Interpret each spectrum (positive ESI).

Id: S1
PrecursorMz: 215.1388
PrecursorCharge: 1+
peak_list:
  - {mz: 56.050, intensity: 2.6}
  - {mz: 69.070, intensity: 2.5, assignment: "C5H9+"}
  - {mz: 70.065, intensity: 100.0, assignment: "C4H8N+"}
  - {mz: 72.081, intensity: 10.5, assignment: "C4H10N+"}
  - {mz: 84.044, intensity: 4.5, assignment: "C4H6NO+"}
  - {mz: 84.081, intensity: 9.7, assignment: "C5H10N+"}
  - {mz: 86.060, intensity: 2.0}
  - {mz: 86.096, intensity: 21.1, assignment: "C5H12N+"}
  - {mz: 98.096, intensity: 2.4}
  - {mz: 129.102, intensity: 3.4, assignment: "C6H13N2O+ loss of C4H6O2"}
  - {mz: 169.097, intensity: 2.0}
  - {mz: 169.133, intensity: 3.7, assignment: "C9H17N2O+ loss of CH2O2"}
  - {mz: 187.108, intensity: 3.1}
  - {mz: 215.139, intensity: 22.7, assignment: "C10H19N2O3+ precursor"}
Call: Tentative: H-Pro-Val-OH (C10H18N2O3, [M+H]+), CC(C)C(NC(=O)C1CCCN1)C(=O)O, or a close isomer. It comes off at 1.9 min.

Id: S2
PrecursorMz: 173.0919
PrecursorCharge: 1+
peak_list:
  - {mz: 56.050, intensity: 19.6, assignment: "C3H6N+"}
  - {mz: 58.065, intensity: 10.1, assignment: "C3H8N+"}
  - {mz: 67.054, intensity: 25.7, assignment: "C5H7+"}
  - {mz: 70.065, intensity: 100.0, assignment: "C4H8N+"}
  - {mz: 72.081, intensity: 16.6, assignment: "C4H10N+"}
  - {mz: 74.060, intensity: 16.2, assignment: "C3H8NO+ loss of C4H5NO2"}
  - {mz: 81.070, intensity: 8.9, assignment: "C6H9+ loss of CH4N2O3"}
  - {mz: 84.044, intensity: 26.9, assignment: "C4H6NO+ loss of C3H7NO2"}
  - {mz: 84.081, intensity: 40.0, assignment: "C5H10N+ loss of C2H3NO3"}
  - {mz: 86.096, intensity: 24.3, assignment: "C5H12N+ loss of C2HNO3"}
  - {mz: 90.903, intensity: 12.5}
  - {mz: 99.055, intensity: 11.9, assignment: "C4H7N2O+ loss of C3H6O2"}
  - {mz: 101.071, intensity: 10.2, assignment: "C4H9N2O+ loss of C3H4O2"}
  - {mz: 102.055, intensity: 18.3, assignment: "C4H8NO2+ loss of C3H5NO"}
  - {mz: 109.101, intensity: 19.8}
  - {mz: 127.086, intensity: 16.7, assignment: "C6H11N2O+ loss of CH2O2"}
  - {mz: 128.107, intensity: 18.2}
  - {mz: 130.050, intensity: 8.4, assignment: "C5H8NO3+ loss of C2H5N"}
  - {mz: 131.930, intensity: 11.9}
  - {mz: 142.981, intensity: 9.1}
  - {mz: 149.940, intensity: 8.5}
  - {mz: 173.093, intensity: 14.6, assignment: "C7H13N2O3+ precursor"}
Call: Tentative composition C7H13N2O3+. Estimated probability 0.84. It comes off at 1.9 min.

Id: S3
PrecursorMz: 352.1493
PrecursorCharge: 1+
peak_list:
  - {mz: 70.065, intensity: 7.5, assignment: "C4H8N+"}
  - {mz: 72.081, intensity: 8.7, assignment: "C4H10N+"}
  - {mz: 84.044, intensity: 22.6, assignment: "C4H6NO+"}
  - {mz: 86.096, intensity: 11.4, assignment: "C5H12N+"}
  - {mz: 96.044, intensity: 7.9, assignment: "C5H6NO+"}
  - {mz: 102.055, intensity: 19.3, assignment: "C4H8NO2+"}
  - {mz: 110.071, intensity: 4.8, assignment: "C5H8N3+"}
  - {mz: 120.081, intensity: 100.0, assignment: "C8H10N+"}
  - {mz: 121.028, intensity: 7.4, assignment: "C7H5O2+"}
  - {mz: 124.039, intensity: 6.9, assignment: "C6H6NO2+"}
  - {mz: 136.075, intensity: 15.2, assignment: "C8H10NO+"}
  - {mz: 141.066, intensity: 21.6, assignment: "C6H9N2O2+"}
  - {mz: 159.076, intensity: 20.7, assignment: "C6H11N2O3+"}
  - {mz: 162.055, intensity: 16.5, assignment: "C9H8NO2+"}
  - {mz: 166.086, intensity: 28.8, assignment: "C9H12NO2+"}
  - {mz: 167.034, intensity: 4.3, assignment: "C8H7O4+"}
  - {mz: 177.102, intensity: 4.3, assignment: "C10H13N2O+"}
  - {mz: 187.071, intensity: 19.6, assignment: "C7H11N2O4+"}
  - {mz: 223.107, intensity: 4.6, assignment: "C11H15N2O3+"}
  - {mz: 235.108, intensity: 4.8, assignment: "C12H15N2O3+"}
  - {mz: 249.159, intensity: 5.4, assignment: "C14H21N2O2+"}
  - {mz: 274.091, intensity: 13.8}
Call: C16H22N3O6+; most likely C16H21N3O6 as [M+H]+. No structure assigned. Likely class: Carboxylic acids and derivatives. Estimated probability 0.99. It comes off at 1.9 min.
Structure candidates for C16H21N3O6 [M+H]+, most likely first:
Gly-Glu-Phe, NCC(=O)NC(CCC(=O)O)C(=O)NC(Cc1ccccc1)C(=O)O, p=30%
Glu-Gly-Phe, NC(CCC(=O)O)C(=O)NCC(=O)NC(Cc1ccccc1)C(=O)O, p=8%
none of these, p=62%

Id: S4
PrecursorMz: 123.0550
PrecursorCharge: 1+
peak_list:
  - {mz: 53.039, intensity: 1.3, assignment: "C4H5+ loss of C2H2N2O"}
  - {mz: 67.054, intensity: 0.6}
  - {mz: 78.034, intensity: 1.4, assignment: "C5H4N+ loss of CH3NO"}
  - {mz: 80.049, intensity: 25.0, assignment: "C5H6N+ loss of HNCO"}
  - {mz: 82.014, intensity: 1.0}
  - {mz: 95.049, intensity: 10.6}
  - {mz: 96.044, intensity: 7.0, assignment: "C5H6NO+ loss of HCN"}
  - {mz: 100.024, intensity: 1.9}
  - {mz: 105.044, intensity: 0.5, assignment: "C6H5N2+ loss of H2O"}
  - {mz: 106.029, intensity: 1.8, assignment: "C6H4NO+ loss of NH3"}
  - {mz: 123.055, intensity: 100.0, assignment: "C6H7N2O+ precursor"}
Call: Level 3: C6H6N2O | [M+H]+ | Nicotinamide or isomer | N=C(O)c1cccnc1 Alternative with the same formula: Isonicotinamide (NC(=O)c1ccncc1). It comes off at 1.9 min.

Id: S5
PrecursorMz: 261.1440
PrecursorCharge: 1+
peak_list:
  - {mz: 56.050, intensity: 2.3, assignment: "C3H6N+"}
  - {mz: 84.044, intensity: 67.4, assignment: "C4H6NO+"}
  - {mz: 86.060, intensity: 3.2, assignment: "C4H8NO+"}
  - {mz: 86.096, intensity: 100.0, assignment: "C5H12N+"}
  - {mz: 130.050, intensity: 11.7, assignment: "C5H8NO3+"}
  - {mz: 132.102, intensity: 60.0, assignment: "C6H14NO2+"}
  - {mz: 142.050, intensity: 3.7, assignment: "C6H8NO3+"}
  - {mz: 169.086, intensity: 2.3, assignment: "C9H13O3+ loss of C2H8N2O2"}
  - {mz: 198.112, intensity: 12.0, assignment: "C10H16NO3+ loss of CH5NO2"}
  - {mz: 243.134, intensity: 2.5, assignment: "C11H19N2O4+ loss of H2O"}
  - {mz: 244.117, intensity: 12.2, assignment: "C11H18NO5+ loss of NH3"}
  - {mz: 261.144, intensity: 26.0, assignment: "C11H21N2O5+ precursor"}
Call: Level 2: gamma-Glutamylleucine | C11H20N2O5 | [M+H]+ | CC(C)CC(NC(=O)CCC(N)C(=O)O)C(=O)O No standard was run, so an isomer is possible. Belongs to Organic acids and derivatives / Carboxylic acids and derivatives. It comes off at 1.9 min.

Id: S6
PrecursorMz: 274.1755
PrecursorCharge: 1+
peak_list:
  - {mz: 55.054, intensity: 7.5, assignment: "C4H7+"}
  - {mz: 60.044, intensity: 2.8}
  - {mz: 70.065, intensity: 6.1, assignment: "C4H8N+"}
  - {mz: 72.081, intensity: 100.0, assignment: "C4H10N+"}
  - {mz: 84.044, intensity: 8.6, assignment: "C4H6NO+"}
  - {mz: 84.081, intensity: 3.0}
  - {mz: 86.096, intensity: 36.3, assignment: "C5H12N+"}
  - {mz: 115.086, intensity: 12.5, assignment: "C5H11N2O+"}
  - {mz: 118.086, intensity: 11.7, assignment: "C5H12NO2+"}
  - {mz: 121.028, intensity: 7.6, assignment: "C7H5O2+"}
  - {mz: 129.102, intensity: 47.1, assignment: "C6H13N2O+"}
  - {mz: 132.102, intensity: 8.0, assignment: "C6H14NO2+"}
  - {mz: 143.081, intensity: 8.7, assignment: "C6H11N2O2+"}
  - {mz: 144.065, intensity: 10.5, assignment: "C6H10NO3+"}
  - {mz: 157.097, intensity: 19.5, assignment: "C7H13N2O2+"}
  - {mz: 157.133, intensity: 8.3, assignment: "C8H17N2O+"}
  - {mz: 161.092, intensity: 12.0, assignment: "C6H13N2O3+"}
  - {mz: 167.034, intensity: 3.4}
  - {mz: 175.107, intensity: 9.7, assignment: "C7H15N2O3+ loss of C5H9NO"}
  - {mz: 185.128, intensity: 5.1, assignment: "C9H17N2O2+ loss of C3H7NO2"}
  - {mz: 203.139, intensity: 3.5}
  - {mz: 274.176, intensity: 6.6, assignment: "C12H24N3O4+ precursor"}
Call: C12H24N3O4+; most likely C12H23N3O4 as [M+H]+. No structure assigned. Estimated probability 0.99. It comes off at 1.9 min.
Structure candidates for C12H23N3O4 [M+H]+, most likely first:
Ala-Ala-Ile, CCC(C)C(NC(=O)C(C)NC(=O)C(C)N)C(=O)O, p=12%
Gly-Val-Val, CC(C)C(NC(=O)C(NC(=O)CN)C(C)C)C(=O)O, p=12%
none of these, p=76%

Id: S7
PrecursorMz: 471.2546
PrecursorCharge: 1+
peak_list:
  - {mz: 70.065, intensity: 100.0, assignment: "C4H8N+"}
  - {mz: 72.081, intensity: 37.5, assignment: "C4H10N+"}
  - {mz: 84.044, intensity: 11.5, assignment: "C4H6NO+"}
  - {mz: 84.081, intensity: 22.2, assignment: "C5H10N+"}
  - {mz: 86.096, intensity: 15.4, assignment: "C5H12N+"}
  - {mz: 87.055, intensity: 8.9, assignment: "C3H7N2O+"}
  - {mz: 101.071, intensity: 8.4, assignment: "C4H9N2O+"}
  - {mz: 110.071, intensity: 17.6, assignment: "C5H8N3+"}
  - {mz: 116.071, intensity: 16.9, assignment: "C5H10NO2+"}
  - {mz: 126.091, intensity: 8.3, assignment: "C7H12NO+"}
  - {mz: 129.066, intensity: 5.5, assignment: "C5H9N2O2+"}
  - {mz: 129.102, intensity: 12.8, assignment: "C6H13N2O+"}
  - {mz: 143.118, intensity: 15.6, assignment: "C7H15N2O+"}
  - {mz: 171.113, intensity: 8.0, assignment: "C8H15N2O2+"}
  - {mz: 186.087, intensity: 8.9, assignment: "C7H12N3O3+"}
  - {mz: 187.108, intensity: 20.3, assignment: "C8H15N2O3+"}
  - {mz: 196.060, intensity: 5.8, assignment: "C9H10NO4+"}
  - {mz: 215.139, intensity: 7.3, assignment: "C10H19N2O3+"}
  - {mz: 229.155, intensity: 6.6, assignment: "C11H21N2O3+"}
  - {mz: 244.129, intensity: 21.9, assignment: "C10H18N3O4+"}
  - {mz: 285.156, intensity: 9.2, assignment: "C12H21N4O4+"}
  - {mz: 356.193, intensity: 11.9}
Call: C20H35N6O7+; most likely C20H34N6O7 as [M+H]+. No structure assigned. Likely class: Polypeptides. Estimated probability 0.97. It comes off at 2.0 min.

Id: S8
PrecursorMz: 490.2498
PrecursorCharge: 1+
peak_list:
  - {mz: 56.050, intensity: 8.3, assignment: "C3H6N+"}
  - {mz: 70.065, intensity: 38.0, assignment: "C4H8N+"}
  - {mz: 72.081, intensity: 33.6, assignment: "C4H10N+"}
  - {mz: 74.060, intensity: 24.9, assignment: "C3H8NO+"}
  - {mz: 83.060, intensity: 7.8, assignment: "C4H7N2+"}
  - {mz: 84.044, intensity: 46.6, assignment: "C4H6NO+"}
  - {mz: 84.081, intensity: 6.1, assignment: "C5H10N+"}
  - {mz: 86.096, intensity: 100.0, assignment: "C5H12N+"}
  - {mz: 88.039, intensity: 7.9, assignment: "C3H6NO2+"}
  - {mz: 101.071, intensity: 6.3, assignment: "C4H9N2O+"}
  - {mz: 102.055, intensity: 25.6, assignment: "C4H8NO2+"}
  - {mz: 120.065, intensity: 10.9, assignment: "C4H10NO3+"}
  - {mz: 129.066, intensity: 7.1, assignment: "C5H9N2O2+"}
  - {mz: 130.050, intensity: 5.8, assignment: "C5H8NO3+"}
  - {mz: 157.133, intensity: 25.1, assignment: "C8H17N2O+"}
  - {mz: 159.076, intensity: 13.1, assignment: "C6H11N2O3+"}
  - {mz: 185.128, intensity: 14.8, assignment: "C9H17N2O2+"}
  - {mz: 197.128, intensity: 6.9, assignment: "C10H17N2O2+"}
  - {mz: 230.113, intensity: 8.5, assignment: "C9H16N3O4+"}
  - {mz: 270.108, intensity: 15.7, assignment: "C11H16N3O5+"}
  - {mz: 288.118, intensity: 9.1, assignment: "C11H18N3O6+"}
  - {mz: 472.243, intensity: 8.6}
Call: C20H36N5O9+; most likely C20H35N5O9 as [M+H]+. No structure assigned. Estimated probability 0.95. It comes off at 2.0 min.

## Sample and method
Sample origin: Mus musculus
Mass spectrometer: Q Exactive
Preparation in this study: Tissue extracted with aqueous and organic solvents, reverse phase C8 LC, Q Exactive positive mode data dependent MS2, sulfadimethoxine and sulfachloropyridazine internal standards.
Sample: material: small intestine contents; treatment: uninfected control; method: C8 reverse phase, positive mode, Q Exactive ddMS2; time: 89 days post infection
Dataset: Mice GIMap Small-Intestine Positive
